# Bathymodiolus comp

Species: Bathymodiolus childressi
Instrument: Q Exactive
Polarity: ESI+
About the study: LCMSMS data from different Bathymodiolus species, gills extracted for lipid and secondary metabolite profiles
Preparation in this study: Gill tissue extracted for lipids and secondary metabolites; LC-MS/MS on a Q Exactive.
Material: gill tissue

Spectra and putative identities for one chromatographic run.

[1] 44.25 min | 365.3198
69.070/40% C5H9+, 81.070/39% C6H9+, 83.086/13% C6H11+,
93.070/11% C7H9+, 95.086/37% C7H11+, 105.070/12% C8H9+,
107.086/19% C8H11+, 109.101/37% C8H13+, 117.070/10% C9H9+,
119.086/13% C9H11+, 121.101/21% C9H13+, 123.117/18% C9H15+,
131.086/19% C10H11+, 133.101/25% C10H13+, 135.117/21% C10H15+,
137.132/12% C10H17+, 143.086/12% C11H11+, 145.101/87% C11H13+,
147.117/32% C11H15+, 149.132/19% C11H17+, 157.101/18% C12H13+,
159.117/100% C12H15+, 160.119/10%, 161.132/22% C12H17+,
163.148/14% C12H19+, 171.117/10% C13H15+, 173.133/24% C13H17+,
185.133/10% C14H17+, 187.148/9% C14H19+, 199.148/27% C15H19+,
213.164/19% C16H21+, 227.179/10%, 255.210/9%,
283.242/10% C21H31+, 338.801/22%, 365.320/60% C27H41+ precursor
Result: Composition C27H41+; not identified further. Confidence 0.99.
Possible structures for C27H44O2 [M+H-2H2O]+ (probability): CC(C)=CCCC(C)C1CCC2C3C(O)C=C4CC(O)CCC4(C)C3CCC12C, p=0.09; cholesta-5,7-dien-3beta,25-diol, CC(CCCC(C)(C)O)C1CCC2C3=CC=C4CC(O)CCC4(C)C3CCC21C, p=0.04; none of these, p=0.87

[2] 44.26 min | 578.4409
76.941/17%, 80.949/22%, 83.086/14% C6H11+,
85.029/23% C4H5O2+, 90.977/35%, 95.086/21% C7H11+,
97.056/16%, 97.101/16% C7H13+, 109.101/27% C8H13+,
145.049/31% C6H9O4+, 163.060/20% C6H11O5+, 201.163/17%,
203.179/28% C15H23+, 217.195/19% C16H25+, 228.181/18%,
229.196/100% C17H25+, 299.270/21%, 313.145/16% C19H21O4+,
338.660/14%, 344.848/20%, 381.352/79% C28H45+,
401.183/16%
Result: C34H60NO6+; most likely C34H56O6 as [M+NH4]+. No structure assigned. Confidence 0.92.

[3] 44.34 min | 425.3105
57.034/7% C3H5O+, 57.071/6%, 59.050/100% C3H7O+,
69.070/4%, 71.086/11%, 85.101/5%,
86.097/5%, 101.060/15%, 117.091/21% C6H13O2+,
155.071/4%, 266.248/5%, 365.194/7%,
411.258/8%
Result: C21H44O8, [M+H]+: PPG (7) or an isomer (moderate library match). CC(O)COC(C)COC(C)COC(C)COC(C)COC(C)COC(C)CO

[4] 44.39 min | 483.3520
57.034/8% C3H5O+, 59.050/100% C3H7O+, 89.060/10% C4H9O2+,
90.977/6%, 101.060/18% C5H9O2+, 117.091/23% C6H13O2+,
133.086/5% C6H13O3+, 311.258/7%
Result: PPG (8), CC(O)COC(C)COC(C)COC(C)COC(C)COC(C)COC(C)COC(C)CO or a close isomer (C24H50O9, [M+H]+). Confidence 0.94.
Possible structures for C24H50O9 [M+H]+ (probability): PPG (8), CC(O)COC(C)COC(C)COC(C)COC(C)COC(C)COC(C)COC(C)CO, p=0.43; none of these, p=0.57

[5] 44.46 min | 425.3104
57.034/8% C3H5O+, 57.071/6%, 59.050/100% C3H7O+,
71.086/8%, 85.102/5%, 86.097/4%,
89.060/4% C4H9O2+, 101.060/15%, 117.091/21% C6H13O2+,
365.192/7%, 411.258/7%
Result: Tentative: PPG (7) (C21H44O8, [M+H]+), CC(O)COC(C)COC(C)COC(C)COC(C)COC(C)COC(C)CO, or a close isomer.

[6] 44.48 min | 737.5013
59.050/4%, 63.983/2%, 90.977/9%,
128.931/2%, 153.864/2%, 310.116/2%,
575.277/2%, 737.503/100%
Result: No confident match or formula.

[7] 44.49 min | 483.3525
57.034/7% C3H5O+, 59.050/100% C3H7O+, 89.060/8%,
90.977/5%, 101.060/18%, 117.091/19% C6H13O2+,
311.258/7%
Result: C24H50O9, [M+H]+: PPG (8) or an isomer (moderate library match). CC(O)COC(C)COC(C)COC(C)COC(C)COC(C)COC(C)COC(C)CO

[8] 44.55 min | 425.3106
57.034/8% C3H5O+, 57.071/7% C4H9+, 59.050/100% C3H7O+,
71.086/9% C5H11+, 85.102/5% C6H13+, 86.097/5%,
89.060/4% C4H9O2+, 101.060/14% C5H9O2+, 117.091/21% C6H13O2+,
155.070/4% C8H11O3+, 365.194/9%, 411.258/6%
Result: PPG (7), CC(O)COC(C)COC(C)COC(C)COC(C)COC(C)COC(C)CO or a close isomer (C21H44O8, [M+H]+). Likely class: Organooxygen compounds. Confidence 0.90.
Possible structures for C21H44O8 [M+H]+ (probability): PPG (7), CC(O)COC(C)COC(C)COC(C)COC(C)COC(C)COC(C)CO, p=0.47; none of these, p=0.53

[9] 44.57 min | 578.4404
57.071/23% C4H9+, 59.050/28% C3H7O+, 67.055/16% C5H7+,
69.070/15% C5H9+, 81.070/31% C6H9+, 85.029/86% C4H5O2+,
89.060/16%, 90.977/70%, 109.101/38% C8H13+,
137.132/18% C10H17+, 145.050/31% C6H9O4+, 149.133/19% C11H17+,
163.059/19%, 175.147/17%, 203.178/24%,
217.195/35% C16H25+, 229.195/95% C17H25+, 243.211/21% C18H27+,
259.286/16%, 274.872/34%, 287.981/18%,
299.273/16% C22H35+, 300.870/19%, 301.141/38%,
381.352/100% C28H45+, 387.191/16%, 387.241/16%,
406.230/15%, 499.280/30%
Result: C34H60NO6+; most likely C34H56O6 as [M+NH4]+. No structure assigned. Confidence 0.96.

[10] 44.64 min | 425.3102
57.034/7% C3H5O+, 57.071/8%, 59.050/100% C3H7O+,
69.070/4%, 71.086/14%, 85.102/6%,
86.097/5%, 101.060/14%, 117.091/18% C6H13O2+,
155.070/5%, 266.248/4%, 365.192/6%,
411.260/7%
Result: Tentative: PPG (7) (C21H44O8, [M+H]+), C(OC(C)CO)C(C)OCC(C)OCC(C)OCC(C)OCC(C)OCC(C)O, or a close isomer.

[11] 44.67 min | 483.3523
57.034/6% C3H5O+, 57.071/4%, 59.050/100% C3H7O+,
89.060/7%, 90.977/6%, 101.060/23%,
117.091/20% C6H13O2+, 133.086/4%, 311.258/7%
Result: C24H50O9, [M+H]+: PPG (8) or an isomer (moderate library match). CC(O)COC(C)COC(C)COC(C)COC(C)COC(C)COC(C)COC(C)CO

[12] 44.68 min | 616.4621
57.034/7% C3H5O+, 59.050/100% C3H7O+, 89.060/15% C4H9O2+,
90.977/10%, 101.060/4% C5H9O2+, 115.075/6% C6H11O2+,
117.091/26% C6H13O2+, 362.782/4%
Result: PPG (10), CC(O)COC(C)COC(C)COC(C)COC(C)COC(C)COC(C)COC(C)COC(C)COC(C)CO or a close isomer (C30H62O11, [M+NH4]+). Likely class: Organooxygen compounds. Confidence 0.93.
Possible structures for C30H62O11 [M+NH4]+ (probability): PPG (10), CC(O)COC(C)COC(C)COC(C)COC(C)COC(C)COC(C)COC(C)COC(C)COC(C)CO, p=0.29; none of these, p=0.71

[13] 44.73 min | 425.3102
57.034/9% C3H5O+, 57.071/7%, 59.050/100% C3H7O+,
67.002/5%, 71.086/12%, 85.102/5%,
86.097/5%, 101.060/15%, 117.091/22% C6H13O2+,
155.070/5%, 274.905/4%, 365.193/8%,
411.258/6%
Result: C21H44O8, [M+H]+: PPG (7) or an isomer (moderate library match). CC(O)COC(C)COC(C)COC(C)COC(C)COC(C)COC(C)CO

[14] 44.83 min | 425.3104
57.034/9% C3H5O+, 57.071/11%, 59.050/100% C3H7O+,
69.071/5%, 71.086/14%, 81.070/4%,
85.102/8%, 86.097/5%, 101.060/13%,
117.091/20% C6H13O2+, 155.070/5%, 365.193/7%,
411.256/6%
Result: C21H44O8, [M+H]+: PPG (7) or an isomer (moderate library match). CC(O)COC(C)COC(C)COC(C)COC(C)COC(C)COC(C)CO

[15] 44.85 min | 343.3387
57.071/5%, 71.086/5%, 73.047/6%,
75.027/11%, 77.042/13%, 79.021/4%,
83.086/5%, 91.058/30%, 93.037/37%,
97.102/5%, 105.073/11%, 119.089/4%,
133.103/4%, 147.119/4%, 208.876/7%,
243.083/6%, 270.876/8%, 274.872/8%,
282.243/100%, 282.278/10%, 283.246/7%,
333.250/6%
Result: Not annotated.

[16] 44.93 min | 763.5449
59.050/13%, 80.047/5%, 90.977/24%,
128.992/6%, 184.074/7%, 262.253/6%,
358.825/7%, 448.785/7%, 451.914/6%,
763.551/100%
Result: Not annotated.

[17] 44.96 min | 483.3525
57.034/7% C3H5O+, 59.050/100% C3H7O+, 89.060/8% C4H9O2+,
90.977/6%, 101.060/20% C5H9O2+, 117.091/20% C6H13O2+
Result: PPG (8), CC(O)COC(C)COC(C)COC(C)COC(C)COC(C)COC(C)COC(C)CO or a close isomer (C24H50O9, [M+H]+). Confidence 0.94.
Possible structures for C24H50O9 [M+H]+ (probability): PPG (8), CC(O)COC(C)COC(C)COC(C)COC(C)COC(C)COC(C)COC(C)CO, p=0.43; none of these, p=0.57

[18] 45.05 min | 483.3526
57.034/10% C3H5O+, 59.050/100% C3H7O+, 66.892/4%,
89.060/7%, 90.977/6%, 101.060/17%,
115.076/4% C6H11O2+, 117.091/20% C6H13O2+, 133.086/4%,
311.258/7%
Result: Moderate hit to PPG (8), CC(COC(C)CO)OCC(C)OCC(C)OCC(C)OCC(C)OCC(C)OCC(C)O; C24H50O9 as [M+H]+. The formula is firmer than the structure.
